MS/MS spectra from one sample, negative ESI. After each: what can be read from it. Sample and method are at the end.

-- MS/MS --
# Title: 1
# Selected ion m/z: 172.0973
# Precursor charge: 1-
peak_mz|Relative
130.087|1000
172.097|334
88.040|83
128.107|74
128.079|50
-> Ion C8H14NO3-, likely [M-H]- of C8H15NO3; structure open. Class: Carboxylic acids and derivatives. (p = 0.96). Retention time: 38 s. CE 57.
Chance of each structure for C8H15NO3 [M-H]-: 42% N-acetyl-l-leucine, CC(=O)NC(CC(C)C)C(=O)O | 8% N-Acetyl-allo-isoleucine, CCC(C)C(NC(C)=O)C(=O)O | 50% other
Annotated peaks: 88.040 = C3H6NO2- | 128.107 = C7H14NO- | 130.087 = C6H12NO2- | 172.097 = C8H14NO3- precursor

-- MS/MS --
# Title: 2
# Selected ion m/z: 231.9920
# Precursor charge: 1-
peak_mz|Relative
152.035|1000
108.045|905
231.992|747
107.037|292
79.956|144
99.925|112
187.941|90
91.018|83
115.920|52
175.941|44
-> Ion C7H6NO6S-, likely [M-H]- of C7H7NO6S; structure open. (p = 0.96). Retention time: 39 s. CE 57.
Chance of each structure for C7H7NO6S [M-H]-: 6% Nc1cc(C(=O)O)ccc1OS(=O)(=O)O (in silico) | 6% 3-amino-2-hydroxy-5-sulfobenzoic acid, Nc1cc(S(=O)(=O)O)cc(C(=O)O)c1O | 6% Nc1ccc(C(=O)O)cc1OS(=O)(=O)O (in silico) | 82% other
Annotated peaks: 108.045 = C6H6NO- | 152.035 = C7H6NO3- | 231.992 = C7H6NO6S- precursor

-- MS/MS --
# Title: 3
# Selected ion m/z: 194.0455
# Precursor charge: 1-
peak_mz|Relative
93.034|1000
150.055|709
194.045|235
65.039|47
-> Composition C9H8NO4-; not identified further. (p = 1.00). Retention time: 39 s. CE 57.
Annotated peaks: 65.039 = C5H5- | 93.034 = C6H5O- | 150.055 = C8H8NO2- | 194.045 = C9H8NO4- precursor

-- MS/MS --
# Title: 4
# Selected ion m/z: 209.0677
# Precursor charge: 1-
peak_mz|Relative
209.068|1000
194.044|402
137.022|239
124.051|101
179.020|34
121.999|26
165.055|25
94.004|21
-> Neutral formula C8H10N4O3 ([M-H]-); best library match 1,3,7-trimethyluric acid, SMILES Cn1c(=O)c2c(nc(O)n2C)n(C)c1=O. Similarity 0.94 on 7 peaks. Retention time: 40 s. CE 57.
Annotated peaks: 121.999 = C4N3O2- | 124.051 = C5H6N3O- | 209.068 = C8H9N4O3- precursor

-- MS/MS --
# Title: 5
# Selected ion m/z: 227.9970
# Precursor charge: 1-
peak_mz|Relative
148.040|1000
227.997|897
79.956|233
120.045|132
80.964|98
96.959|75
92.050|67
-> Ion C8H6NO5S-, likely [M-H]- of C8H7NO5S; structure open. (p = 0.98). Retention time: 42 s. CE 57.
Chance of each structure for C8H7NO5S [M-H]-: 24% (2-oxo-1,3-dihydroindol-5-yl) hydrogen sulfate, O=C1Cc2cc(OS(=O)(=O)O)ccc2N1 | 6% (5-hydroxy-1H-indol-6-yl) hydrogen sulfate, O=S(=O)(O)Oc1cc2[nH]ccc2cc1O | 5% 5,6-dihydroxyindole-1-sulfonic acid, O=S(=O)(O)n1ccc2cc(O)c(O)cc21 | 65% other
Annotated peaks: 80.964 = HO3S- | 92.050 = C6H6N- | 96.959 = HO4S- | 120.045 = C7H6NO- | 148.040 = C8H6NO2- | 227.997 = C8H6NO5S- precursor

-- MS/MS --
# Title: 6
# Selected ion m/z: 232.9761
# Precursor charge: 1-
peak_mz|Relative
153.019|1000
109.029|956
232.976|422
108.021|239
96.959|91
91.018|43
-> Composition C7H5O7S-; not identified further. Class: Organic sulfuric acids and derivatives. (p = 0.96). Retention time: 43 s. CE 57.
Annotated peaks: 96.959 = HO4S- | 109.029 = C6H5O2- | 153.019 = C7H5O4- | 232.976 = C7H5O7S- precursor

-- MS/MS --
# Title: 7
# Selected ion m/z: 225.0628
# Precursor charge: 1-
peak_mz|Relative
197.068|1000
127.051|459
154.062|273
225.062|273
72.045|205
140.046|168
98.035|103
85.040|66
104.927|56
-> Composition C8H9N4O4-; not identified further. Class: Organonitrogen compounds. (p = 1.00). Retention time: 44 s. CE 57.
Annotated peaks: 72.045 = C3H6NO- | 85.040 = C3H5N2O- | 98.035 = C3H4N3O- | 127.051 = C5H7N2O2- | 140.046 = C5H6N3O2- | 154.062 = C6H8N3O2- | 197.068 = C7H9N4O3- | 225.062 = C8H9N4O4- precursor

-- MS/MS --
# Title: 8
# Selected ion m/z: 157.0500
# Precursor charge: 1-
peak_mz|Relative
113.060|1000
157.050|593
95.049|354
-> Ion C7H9O4-, likely [M-H]- of C7H10O4; structure open. (p = 0.96). Retention time: 45 s. CE 57.
Chance of each structure for C7H10O4 [M-H]-: 18% hept-2-enedioic acid, O=C(O)C=CCCCC(=O)O | 4% 4-hydroxy-3-oxocyclohexane-1-carboxylic acid, O=C1CC(C(=O)O)CCC1O | 78% other
Annotated peaks: 95.049 = C6H7O- | 113.060 = C6H9O2- | 157.050 = C7H9O4- precursor

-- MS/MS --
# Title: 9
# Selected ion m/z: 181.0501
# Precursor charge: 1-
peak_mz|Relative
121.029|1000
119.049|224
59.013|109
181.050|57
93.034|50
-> Composition C9H9O4-; not identified further. (p = 1.00). Retention time: 45 s. CE 57.
Annotated peaks: 59.013 = C2H3O2- | 93.034 = C6H5O- | 119.049 = C8H7O- | 121.029 = C7H5O2- | 181.050 = C9H9O4- precursor

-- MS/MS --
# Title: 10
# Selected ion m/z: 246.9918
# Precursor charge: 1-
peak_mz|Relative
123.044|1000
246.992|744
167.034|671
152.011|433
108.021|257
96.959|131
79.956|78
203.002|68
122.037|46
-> Ion C8H7O7S-, likely [M-H]- of C8H8O7S; structure open. Class: Organic sulfuric acids and derivatives. (p = 0.92). Retention time: 45 s. CE 57.
Chance of each structure for C8H8O7S [M-H]-: 12% 2-[4-hydroxy-3-(sulfooxy)phenyl]acetic acid, O=C(O)Cc1ccc(O)c(OS(=O)(=O)O)c1 | 9% Sulfonyloxydihydroxyphenylacetic acid, O=C(O)Cc1ccc(OS(=O)(=O)O)c(O)c1 | 79% other
Annotated peaks: 96.959 = HO4S- | 123.044 = C7H7O2- | 167.034 = C8H7O4- | 203.002 = C7H7O5S- | 246.992 = C8H7O7S- precursor

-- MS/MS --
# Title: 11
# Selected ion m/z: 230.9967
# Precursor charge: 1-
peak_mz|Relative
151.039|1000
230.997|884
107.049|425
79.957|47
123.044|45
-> Ion C8H7O6S-, likely [M-H]- of C8H8O6S; structure open. (p = 0.97). Retention time: 46 s. CE 57.
Chance of each structure for C8H8O6S [M-H]-: 35% 2-[4-(sulfooxy)phenyl]acetic acid, O=C(O)Cc1ccc(OS(=O)(=O)O)cc1 | 4% 3-Hydroxyphenylaceitic acid sulfate, O=C(O)Cc1cccc(OS(=O)(=O)O)c1 | 61% other
Annotated peaks: 107.049 = C7H7O- | 123.044 = C7H7O2- | 151.039 = C8H7O3- | 230.997 = C8H7O6S- precursor

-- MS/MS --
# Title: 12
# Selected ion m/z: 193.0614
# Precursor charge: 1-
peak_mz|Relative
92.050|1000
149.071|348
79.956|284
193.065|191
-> Ion C9H9N2O3-, likely [M-H]- of C9H10N2O3; structure open. (p = 0.93). Retention time: 47 s. CE 57.
Chance of each structure for C9H10N2O3 [M-H]-: 30% 4-Aminohippuric acid, Nc1ccc(C(=O)NCC(=O)O)cc1 | 70% other
Annotated peaks: 92.050 = C6H6N- | 149.071 = C8H9N2O-

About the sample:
Instrument: Thermo Q Exactive HF hybrid Orbitrap
Study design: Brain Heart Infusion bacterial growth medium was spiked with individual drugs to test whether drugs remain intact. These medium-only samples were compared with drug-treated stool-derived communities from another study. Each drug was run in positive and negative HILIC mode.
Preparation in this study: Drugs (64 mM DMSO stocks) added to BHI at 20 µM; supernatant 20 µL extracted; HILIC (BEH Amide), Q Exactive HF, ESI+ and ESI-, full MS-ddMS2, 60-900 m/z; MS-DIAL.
Material: bacterial growth medium
Medium: Brain Heart Infusion
Run type: medium control
Sample: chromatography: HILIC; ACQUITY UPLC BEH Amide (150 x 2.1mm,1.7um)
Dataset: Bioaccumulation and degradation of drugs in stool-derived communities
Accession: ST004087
